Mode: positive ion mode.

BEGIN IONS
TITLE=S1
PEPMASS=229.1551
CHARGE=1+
83.0858 9 C6H11+
84.0446 26 C4H6NO+
100.1122 100 C6H14N+
130.0501 40 C5H8NO3+
183.1496 20 C10H19N2O+
212.1286 72 C11H18NO3+
229.1552 50 C11H21N2O3+ (precursor)
END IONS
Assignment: C11H21N2O3+; most likely C11H20N2O3 as [M+H]+. No structure assigned. RT = 181 s.
Ranked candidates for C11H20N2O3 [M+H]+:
- 2-amino-5-(cyclohexylamino)-5-oxopentanoic acid, NC(CCC(=O)NC1CCCCC1)C(=O)O 0.49
- something else 0.51

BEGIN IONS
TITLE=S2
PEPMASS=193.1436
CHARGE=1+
81.0703 6 C6H9+
91.0546 5 C7H7+
99.0806 10 C6H11O+
105.0700 15 C8H9+
117.0911 100 C6H13O2+
119.0859 7
133.0652 11
133.1013 2
135.1021 4 C6H15O3+
147.0808 12
148.0755 2
165.0912 3
175.0753 7
175.0958 20
END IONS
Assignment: C9H21O4+; most likely C9H20O4 as [M+H]+. No structure assigned. Likely class: Organooxygen compounds. RT = 194 s

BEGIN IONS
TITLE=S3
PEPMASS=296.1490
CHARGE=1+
132.0811 6 C9H10N+
149.0964 15 C10H13O+
160.0761 4 C10H10NO+
165.0915 16 C10H13O2+
178.0864 4 C10H12NO2+
190.1230 4 C12H16NO+
191.1071 10 C12H15O2+
192.1023 12 C11H14NO2+
208.1335 10 C12H18NO2+
223.1338 4 C13H19O3+
238.1079 11 C12H16NO4+
250.1443 31 C14H20NO3+
254.1390 4 C13H20NO4+
296.1493 100 C15H22NO5+ (precursor)
END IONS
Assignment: C15H22NO5+; most likely C15H21NO5 as [M+H]+. No structure assigned. RT = 188 s

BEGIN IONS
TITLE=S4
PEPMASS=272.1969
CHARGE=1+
83.0858 37 C6H11+
100.0758 5 C5H10NO+
100.1124 4 C6H14N+
111.0442 3
128.0709 7 C6H10NO2+
128.1072 100 C7H14NO+
145.1338 17 C7H17N2O+
227.1760 13 C12H23N2O2+
237.1605 4
255.1706 99 C13H23N2O3+
272.1972 26 C13H26N3O3+ (precursor)
END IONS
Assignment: Ion formula C13H26N3O3+; adduct and structure open. RT = 184 s

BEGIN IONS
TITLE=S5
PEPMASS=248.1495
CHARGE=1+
83.0495 4 C5H7O+
88.0759 100 C4H10NO+
106.0865 82 C4H12NO2+
111.0442 18 C6H7O2+
115.0755 11 C6H11O2+
129.0548 11 C6H9O3+
143.0706 5 C7H11O3+
155.0706 7 C8H11O3+
161.0813 5 C7H13O4+
187.0968 16 C9H15O4+
198.1127 8 C10H16NO3+
216.1236 38 C10H18NO4+
230.1387 6 C11H20NO4+
248.1478 32 C11H22NO5+ (precursor)
END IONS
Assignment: C11H22NO5+; most likely C11H21NO5 as [M+H]+. No structure assigned. RT = 183 s.
Ranked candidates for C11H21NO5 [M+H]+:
- 7-[bis(2-hydroxyethyl)amino]-7-oxoheptanoic acid, O=C(O)CCCCCC(=O)N(CCO)CCO 0.08
- O=C(O)CCCCCC(=O)OCCNCCO (in silico) 0.06
- something else 0.86

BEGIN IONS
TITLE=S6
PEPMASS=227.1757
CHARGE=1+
83.0858 4 C6H11+
100.1122 100 C6H14N+
151.0730 11
165.0887 8
209.1653 35 C12H21N2O+
227.1759 51 C12H23N2O2+ (precursor)
END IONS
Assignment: Ion formula C12H23N2O2+; adduct and structure open. RT = 174 s

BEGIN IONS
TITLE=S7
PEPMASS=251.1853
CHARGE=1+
99.0806 5 C6H11O+
101.0962 2
117.0912 100 C6H13O2+
135.1018 5 C6H15O3+
175.1332 12 C9H19O3+
193.1438 2
251.1856 16 C12H27O5+ (precursor)
END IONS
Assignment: Ion formula C12H27O5+; adduct and structure open. RT = 274 s

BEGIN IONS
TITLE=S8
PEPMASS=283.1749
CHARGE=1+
89.0599 100 C4H9O2+
107.0706 3
133.0861 49 C6H13O3+
177.1126 10 C8H17O4+
195.1238 2 C8H19O5+
239.1500 3 C10H23O6+
283.1737 10 C12H27O7+ (precursor)
END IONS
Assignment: Neutral formula C12H26O7 ([M+H]+); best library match Hexaethylene glycol, SMILES C(COCCO)OCCOCCOCCOCCO. Isomers are not excluded. RT = 169 s

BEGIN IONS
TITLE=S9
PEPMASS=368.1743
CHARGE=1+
105.0007 14 C3H5O2S+
113.0599 100 C6H9O2+
117.0911 10 C6H13O2+
130.0323 5 C5H8NOS+
148.0430 4 C5H10NO2S+
152.0709 4 C8H10NO2+
163.0428 4 C6H11O3S+
176.0380 9 C6H10NO3S+
177.0219 14 C6H9O4S+
235.0645 4 C9H15O5S+
292.1212 5 C12H22NO5S+
310.1320 10 C12H24NO6S+
350.1280 4
368.1744 49 C15H30NO7S+ (precursor)
END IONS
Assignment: Level 4: C15H29NO7S | [M+H]+. RT = 232 s

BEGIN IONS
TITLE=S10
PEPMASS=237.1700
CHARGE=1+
85.0651 2
87.0808 3
101.0600 4 C5H9O2+
103.0755 100 C5H11O2+
117.0912 18 C6H13O2+
121.0862 4 C5H13O3+
161.1175 12 C8H17O3+
179.1283 4 C8H19O4+
237.1706 10 C11H25O5+ (precursor)
END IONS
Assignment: Ion formula C11H25O5+; adduct and structure open. RT = 228 s

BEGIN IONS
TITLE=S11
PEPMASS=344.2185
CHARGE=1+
83.0857 14 C6H11+
100.0395 37 C4H6NO2+
100.1122 11 C6H14N+
117.0549 12 C5H9O3+
128.0708 8 C6H10NO2+
182.1178 100 C10H16NO2+
182.1535 11 C11H20NO+
199.1441 13 C10H19N2O2+
200.1283 25 C10H18NO3+
210.1493 27 C12H20NO2+
217.1554 9 C10H21N2O3+
309.1804 38 C16H25N2O4+
326.2075 35 C16H28N3O4+
327.1920 55 C16H27N2O5+
END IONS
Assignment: C16H30N3O5+; most likely C16H29N3O5 as [M+H]+. No structure assigned. RT = 203 s

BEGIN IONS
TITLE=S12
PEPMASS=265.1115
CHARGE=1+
81.0449 4 C4H5N2+
115.0452 3
116.0529 2 C5H10NS+
122.0714 40 C6H8N3+
123.0792 41 C6H9N3+•
174.1029 3 C10H12N3+
179.0639 4 C9H11N2S+
191.1296 5 C10H15N4+
220.0907 17 C11H14N3S+
229.0987 4
237.1172 18 C11H17N4S+
247.1088 10
247.1453 5
265.1125 100 C12H17N4OS+ (precursor)
END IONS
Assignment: Ion formula C12H17N4OS+; adduct and structure open. RT = 167 s

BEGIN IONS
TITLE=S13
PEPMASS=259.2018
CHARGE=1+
83.0859 3 C6H11+
100.0758 3 C5H10NO+
100.1122 80 C6H14N+
111.0443 9 C6H7O2+
114.0916 55 C6H12NO+
117.1388 7 C6H17N2+
128.0709 5 C6H10NO2+
129.0546 3 C6H9O3+
209.1653 21 C12H21N2O+
210.1496 6 C12H20NO2+
214.1440 5 C11H20NO3+
227.1760 9 C12H23N2O2+
242.1393 6
259.2019 100 C13H27N2O3+ (precursor)
END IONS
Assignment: C13H27N2O3+; most likely C13H26N2O3 as [M+H]+. No structure assigned. RT = 179 s

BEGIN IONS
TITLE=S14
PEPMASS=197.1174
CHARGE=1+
91.0543 4 C7H7+
93.0699 11 C7H9+
95.0492 3 C6H7O+
105.0699 8 C8H9+
107.0856 41 C8H11+
119.0856 5 C9H11+
121.0648 5 C8H9O+
133.1012 40 C10H13+
135.1168 57 C10H15+
137.0961 4 C9H13O+
151.1119 5 C10H15O+
161.0963 33 C11H13O+
179.1068 100 C11H15O2+
197.1173 73 C11H17O3+ (precursor)
END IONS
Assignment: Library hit: Loliolide; C11H16O3; [M+H]+; CC1(C)CC(O)CC2(C)OC(=O)C=C12. Regioisomers cannot be ruled out by MS2. RT = 269 s

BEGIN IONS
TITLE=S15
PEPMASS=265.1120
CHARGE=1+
81.0449 4 C4H5N2+
115.0453 3
116.0530 2 C5H10NS+
122.0715 35 C6H8N3+
123.0793 39 C6H9N3+•
126.0375 2 C6H8NS+
174.1033 4 C10H12N3+
179.0640 3 C9H11N2S+
191.1296 3 C10H15N4+
220.0910 18 C11H14N3S+
237.1173 18 C11H17N4S+
247.1082 4
247.1449 4
265.1124 100 C12H17N4OS+ (precursor)
END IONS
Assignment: Ion formula C12H17N4OS+; adduct and structure open. RT = 173 s

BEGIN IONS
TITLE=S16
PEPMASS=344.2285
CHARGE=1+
87.0443 4
89.0599 100 C4H9O2+
107.0704 3
133.0861 72 C6H13O3+
177.1124 18 C8H17O4+
221.1385 2
239.1489 4
283.1749 3
327.2016 37 C14H31O8+
END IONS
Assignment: C14H30O8, seen as [M+NH4]+; assigned to heptaethylene glycol, OCCOCCOCCOCCOCCOCCOCCO. RT = 191 s.
Ranked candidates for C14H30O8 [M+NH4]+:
- heptaethylene glycol, OCCOCCOCCOCCOCCOCCOCCO 0.96
- something else 0.04

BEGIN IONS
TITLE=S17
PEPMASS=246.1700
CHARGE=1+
85.0286 9 C4H5O2+
99.0442 100 C5H7O2+
187.0968 10 C9H15O4+
246.1697 29 C12H24NO4+ (precursor)
END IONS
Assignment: Ion formula C12H24NO4+; adduct and structure open. RT = 202 s

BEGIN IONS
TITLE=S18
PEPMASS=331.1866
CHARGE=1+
86.0603 100 C4H8NO+
100.0394 28 C4H6NO2+
100.1121 8 C6H14N+
101.0600 10 C5H9O2+
114.0552 23 C5H8NO2+
150.0920 11 C9H12NO+
178.0863 39 C10H12NO2+
182.1178 48 C10H16NO2+
196.0969 22 C10H14NO3+
196.1338 45 C11H18NO2+
228.1236 24 C11H18NO4+
295.1654 55 C15H23N2O4+
313.1200 10
313.1796 39
END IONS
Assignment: C15H27N2O6+; most likely C15H26N2O6 as [M+H]+. No structure assigned. RT = 216 s.
Ranked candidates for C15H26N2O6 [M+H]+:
- O=C(O)CCCC(=O)NCCCCCCNC(=O)CCC(=O)O (in silico) 0.09
- O=C(O)CCCC(=O)NCCCCCNC(=O)CCCC(=O)O 0.05
- something else 0.86

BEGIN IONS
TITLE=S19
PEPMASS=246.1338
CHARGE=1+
86.0603 100 C4H8NO+
99.0442 5 C5H7O2+
101.0599 35 C5H9O2+
111.0443 7 C6H7O2+
118.0865 6 C5H12NO2+
129.0548 3
150.0917 47 C9H12NO+
152.1072 14 C9H14NO+
168.1022 3
178.0866 88 C10H12NO2+
196.0971 23 C10H14NO3+
200.1285 13 C10H18NO3+
228.1234 32 C11H18NO4+
246.1336 8 C11H20NO5+ (precursor)
END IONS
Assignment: C11H20NO5+; most likely C11H19NO5 as [M+H]+. No structure assigned. RT = 208 s.
Ranked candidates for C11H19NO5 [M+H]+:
- 6-[(4-methoxy-4-oxobutyl)amino]-6-oxohexanoic acid, COC(=O)CCCNC(=O)CCCCC(=O)O 0.17
- something else 0.83

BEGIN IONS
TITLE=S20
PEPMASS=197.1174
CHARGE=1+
91.0543 4 C7H7+
93.0700 10 C7H9+
105.0700 7 C8H9+
107.0857 37 C8H11+
109.1013 3 C8H13+
119.0857 4 C9H11+
121.0651 4 C8H9O+
133.1014 36 C10H13+
135.1170 53 C10H15+
137.0963 4 C9H13O+
151.1120 5 C10H15O+
161.0964 30 C11H13O+
179.1070 100 C11H15O2+
197.1177 74 C11H17O3+ (precursor)
END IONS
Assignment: [M+H]+, C11H16O3, CC1(C)CC(O)CC2(C)OC(=O)C=C12, Loliolide [level 2]. RT = 276 s

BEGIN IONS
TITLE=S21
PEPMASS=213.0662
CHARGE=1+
95.0493 3
107.0858 3
109.0650 3
126.0913 3
135.0807 6
139.0755 3
145.0430 3
153.0553 3
153.0911 3
163.0758 4
181.0863 6
185.0712 77 C11H9N2O+
195.0897 3
213.0663 100 C12H9N2O2+ (precursor)
END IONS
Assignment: C12H9N2O2+; most likely C12H8N2O2 as [M+H]+. No structure assigned. RT = 252 s.
Ranked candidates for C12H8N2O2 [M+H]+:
- 2-Amino-3H-phenoxazin-3-one, Nc1cc2nc3ccccc3oc-2cc1=O 0.12
- 9H-pyrido[3,4-b]indole-3-carboxylic acid, O=C(O)c1cc2c(cn1)[nH]c1ccccc12 0.05
- 9H-beta-carboline-3-carboxylic acid, O=C(O)c1cc2c3ccccc3nc-2c[nH]1 0.04
- something else 0.79

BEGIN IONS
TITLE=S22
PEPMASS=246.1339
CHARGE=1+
83.0494 3
86.0603 100 C4H8NO+
104.0708 7 C4H10NO2+
111.0442 18 C6H7O2+
115.0755 11 C6H11O2+
129.0548 10 C6H9O3+
143.0705 7 C7H11O3+
150.0916 10 C9H12NO+
161.0812 10 C7H13O4+
178.0866 17 C10H12NO2+
184.1336 4 C10H18NO2+
186.1127 5 C9H16NO3+
196.0972 7 C10H14NO3+
214.1079 8 C10H16NO4+
END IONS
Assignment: C11H20NO5+; most likely C11H19NO5 as [M+H]+. No structure assigned. RT = 216 s.
Ranked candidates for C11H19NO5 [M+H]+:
- O=C(O)CCCCCC(=O)NCCCC(=O)O (in silico) 0.20
- something else 0.80

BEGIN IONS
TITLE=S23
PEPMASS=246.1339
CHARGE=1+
87.0444 6 C4H7O2+
100.0397 10 C4H6NO2+
100.0759 74 C5H10NO+
109.0647 5 C7H9O+
115.0392 52 C5H7O3+
115.0756 100 C6H11O2+
154.0864 44 C8H12NO2+
169.0869 17 C9H13O3+
182.0812 46 C9H12NO3+
197.0815 5 C10H13O4+
211.0961 10 C11H15O4+
214.1077 78 C10H16NO4+
228.1016 8
229.1073 8 C11H17O5+
END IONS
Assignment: C11H20NO5+; most likely C11H19NO5 as [M+H]+. No structure assigned. RT = 259 s

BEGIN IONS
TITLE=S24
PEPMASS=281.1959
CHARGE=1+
87.0443 5 C4H7O2+
89.0599 92 C4H9O2+
101.0599 11 C5H9O2+
103.0755 100 C5H11O2+
107.0703 6 C4H11O3+
117.0914 11 C6H13O2+
147.1019 26 C7H15O3+
161.1175 11 C8H17O3+
165.1125 8 C7H17O4+
189.0913 4
205.1436 4 C10H21O4+
223.1541 8 C10H23O5+
263.1288 5
281.1950 9 C13H29O6+ (precursor)
END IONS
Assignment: C13H29O6+; most likely C13H28O6 as [M+H]+. No structure assigned. RT = 250 s

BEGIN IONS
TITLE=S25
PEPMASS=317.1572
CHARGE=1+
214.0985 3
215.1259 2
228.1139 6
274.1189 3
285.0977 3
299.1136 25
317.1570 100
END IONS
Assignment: No confident match or formula. RT = 282 s

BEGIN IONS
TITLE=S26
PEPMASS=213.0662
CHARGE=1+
93.0701 3
95.0856 2
107.0856 6
109.0650 10
135.0806 3
149.0963 2
153.0915 4
177.0916 3
185.0713 82 C11H9N2O+
195.1020 2
213.0663 100 C12H9N2O2+ (precursor)
END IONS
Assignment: C12H9N2O2+; most likely C12H8N2O2 as [M+H]+. No structure assigned. RT = 233 s.
Ranked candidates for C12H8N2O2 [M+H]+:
- 9H-pyrido[3,4-b]indole-3-carboxylic acid, O=C(O)c1cc2c(cn1)[nH]c1ccccc12 0.22
- something else 0.78

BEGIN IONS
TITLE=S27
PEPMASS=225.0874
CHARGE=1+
133.0761 9 C8H9N2+
137.0710 2
147.0555 3
161.0713 16 C9H9N2O+
165.0664 3
179.0819 21 C9H11N2O2+
180.0894 4
189.0663 2
207.0769 92 C10H11N2O3+
225.0876 100 C10H13N2O4+ (precursor)
END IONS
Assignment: C10H13N2O4+; most likely C10H12N2O4 as [M+H]+. No structure assigned. RT = 178 s.
Ranked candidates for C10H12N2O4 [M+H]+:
- 3-[5-(2-carboxyethyl)pyrazin-2-yl]propanoic acid, O=C(O)CCc1cnc(CCC(=O)O)cn1 0.23
- something else 0.77

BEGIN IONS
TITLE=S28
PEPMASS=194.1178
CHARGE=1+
107.0493 5 C7H7O+
120.0809 3 C8H10N+
134.0603 9 C8H8NO+
135.0443 50 C8H7O2+
142.9783 1
148.0760 1
152.0709 11 C8H10NO2+
166.1229 1
170.9731 2
176.0711 2
176.1059 1
194.1179 100 C11H16NO2+ (precursor)
END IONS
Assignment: Ion formula C11H16NO2+; adduct and structure open. RT = 183 s.
Ranked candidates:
- isoproterenol, CC(C)NCC(O)c1ccc(O)c(O)c1 as [M+H-H2O]+ 0.14
- 2-phenyl-2-(propan-2-ylamino)acetic acid, CC(C)NC(C(=O)O)c1ccccc1 as [M+H]+ 0.06
- (4-carboxyphenyl)methyl-trimethylazanium, C[N+](C)(C)Cc1ccc(C(=O)O)cc1 as [M]+ 0.05
- 2-phenyl-2-(propylamino)acetic acid, CCCNC(C(=O)O)c1ccccc1 as [M+H]+ 0.04
- something else 0.71

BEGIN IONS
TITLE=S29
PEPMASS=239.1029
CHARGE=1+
133.0762 3 C8H9N2+
147.0554 2 C8H7N2O+
161.0713 23 C9H9N2O+
161.0965 1
179.0825 7 C9H11N2O2+
180.0896 3 C9H12N2O2+•
189.0663 3 C10H9N2O2+
193.0988 5
194.1051 2 C10H14N2O2+•
207.0769 11 C10H11N2O3+
207.0995 3
221.0937 11
221.1165 2
239.1030 100 C11H15N2O4+ (precursor)
END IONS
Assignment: C11H15N2O4+; most likely C11H14N2O4 as [M+H]+. No structure assigned. RT = 254 s.
Ranked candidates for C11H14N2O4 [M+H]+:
- 3-[5-(3-methoxy-3-oxopropyl)pyrazin-2-yl]propanoic acid, COC(=O)CCc1cnc(CCC(=O)O)cn1 0.17
- something else 0.83

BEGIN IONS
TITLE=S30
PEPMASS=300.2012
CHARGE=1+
89.0598 100 C4H9O2+
107.0704 2
133.0861 60 C6H13O3+
177.1124 20
195.1233 4 C8H19O5+
239.1499 4 C10H23O6+
282.0966 2
283.1750 50 C12H27O7+
END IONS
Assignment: C12H26O7, seen as [M+NH4]+; assigned to Hexaethylene glycol, OCCOCCOCCOCCOCCOCCO. RT = 167 s.
Ranked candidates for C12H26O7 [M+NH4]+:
- Hexaethylene glycol, OCCOCCOCCOCCOCCOCCO 0.95
- something else 0.05

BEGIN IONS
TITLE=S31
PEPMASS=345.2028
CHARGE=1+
86.0603 100 C4H8NO+
100.0759 78 C5H10NO+
114.0916 29 C6H12NO+
115.0755 24 C6H11O2+
150.0919 13 C9H12NO+
164.1075 10 C10H14NO+
178.0866 19 C10H12NO2+
182.0821 15 C9H12NO3+
192.1021 46
210.1125 24 C11H16NO3+
214.1079 19 C10H16NO4+
214.1437 7 C11H20NO3+
242.1391 49 C12H20NO4+
345.1980 45
END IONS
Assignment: C16H29N2O6+; most likely C16H28N2O6 as [M+H]+. No structure assigned. Likely class: Carboxylic acids and derivatives. RT = 246 s.
Ranked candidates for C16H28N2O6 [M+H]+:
- O=C(O)CCCNC(=O)CCCCCCC(=O)NCCCC(=O)O 0.15
- O=C(O)CCCCCNC(=O)CCCCC(=O)NCCCC(=O)O (in silico) 0.14
- something else 0.71

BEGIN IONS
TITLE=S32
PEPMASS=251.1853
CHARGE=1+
99.0806 9 C6H11O+
101.0962 2
117.0912 100 C6H13O2+
135.1017 6 C6H15O3+
175.1331 11 C9H19O3+
193.1435 4
233.1759 2
251.1858 20 C12H27O5+ (precursor)
END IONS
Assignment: Ion formula C12H27O5+; adduct and structure open. RT = 280 s

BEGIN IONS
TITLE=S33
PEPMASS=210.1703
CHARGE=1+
99.0804 4
117.0912 100 C6H13O2+
135.1018 3
150.0916 3
151.0755 3
175.1332 7 C9H19O3+
192.1020 16
193.1438 38 C9H21O4+
END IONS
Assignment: C9H24NO4+; most likely C9H20O4 as [M+NH4]+. No structure assigned. RT = 208 s.
Ranked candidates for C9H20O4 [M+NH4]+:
- 1-[2-(2-hydroxypropoxy)propoxy]propan-2-ol, CC(O)COCC(C)OCC(C)O 0.12
- 3-[3-(3-hydroxypropoxy)propoxy]propan-1-ol, OCCCOCCCOCCCO 0.08
- something else 0.80

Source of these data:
Sample origin: Pseudo-nitzschia subpacifica
MS platform: Q-Exactive
Study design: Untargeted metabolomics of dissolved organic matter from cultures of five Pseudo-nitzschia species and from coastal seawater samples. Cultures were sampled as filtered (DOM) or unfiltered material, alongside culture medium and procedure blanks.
Material: culture dissolved organic matter
Extract: unfiltered
Data set: Pseudonitzschia Metabolomes
